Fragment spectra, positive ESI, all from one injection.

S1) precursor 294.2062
strong (>30%): 161.0961 [C11H13O+] 203.1067 221.1174 [C13H17O3+ (loss of C4H11N)]
medium (5-30%): 57.0704 [C4H9+] 95.0855 [C7H11+] 165.0550 [C9H9O3+] 175.1120 [C12H15O+] 179.1062 [C11H15O2+] 222.1199
weak (<5%): 81.0699 [C6H9+] 237.1126
Result: The ion is C17H28NO3+. RT 2.6 min.

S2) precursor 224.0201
strong (>30%): 224.0200 [precursor]
medium (5-30%): 148.0217 [C8H6NS+ (loss of C2H4OS)] 162.0363 [C9H8NS+ (loss of CH2OS)] 166.9859 [C7H5NS2+•] 167.9935 [C7H6NS2+ (loss of C3H4O)] 177.9558 181.0015 [C8H7NS2+•] 182.0089 [C8H8NS2+ (loss of C2H2O)] 185.0303
weak (<5%): 50.9903 [H3OS+]
Result: Likely formula C10H9NOS2 ([M+H]+, ion C10H10NOS2+). RT 10.4 min.
Structure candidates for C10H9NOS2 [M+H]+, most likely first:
- 1-(1,3-benzothiazol-2-ylsulfanyl)propan-2-one, CC(=O)CSc1nc2ccccc2s1 (0.60)
- none of these (0.40)

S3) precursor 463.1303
strong (>30%): 223.0639 225.0427 299.0615 [C16H13NO3S+•]
medium (5-30%): 73.0471 91.0573 [C4H11S+] 149.0451 167.0552 281.0507 [C16H11NO2S+•] 283.0324 285.0095 297.0827 300.0621 355.0693 [C19H10F3N2O2+]
weak (<5%): 227.0218
Result: C23H25F3N2O5S, [M+H-2H2O]+, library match (level 2). SMILES CC1CN(c2ccc(OC(F)(F)F)cc2)CC(C)N1S(=O)(=O)c1cccc2c1CC(C(=O)O)C2. RT 2.7 min.

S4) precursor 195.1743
strong (>30%): 139.1117 [C9H15O+ (loss of C4H8)] 195.1742 [precursor]
medium (5-30%): 57.0704 [C4H9+] 95.0493 [C6H7O+] 167.0706
Result: The ion is C13H23O+. RT 2.6 min.

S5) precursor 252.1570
strong (>30%): 252.1569 [precursor]
medium (5-30%): 67.0546 [C5H7+] 81.0702 [C6H9+] 95.0159 109.1013 [C8H13+] 229.0763
weak (<5%): 67.0885 93.0691 [C7H9+]
Result: Likely formula C12H23NO3 ([M+Na]+, ion C12H23NNaO3+). This ion alone may not settle the call. RT 2.2 min.

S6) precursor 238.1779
strong (>30%): 238.1779 [precursor]
medium (5-30%): 57.0704 [C4H9+] 67.0546 [C5H7+] 81.0700 [C6H9+] 89.0598 95.0856 [C7H11+] 119.0850 [C9H11+] 121.1006 [C9H13+] 123.0801 [C8H11O+] 123.1168 [C9H15+] 132.0870 137.0965 [C9H13O+] 159.1165 162.0838 163.1112 175.1115 206.0573
Result: The ion is C12H25NNaO2+. This ion alone may not settle the call. RT 2.2 min.

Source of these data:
Mass spectrometer: Q Exactive
Method: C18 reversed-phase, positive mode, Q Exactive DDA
Run type: blank
Study: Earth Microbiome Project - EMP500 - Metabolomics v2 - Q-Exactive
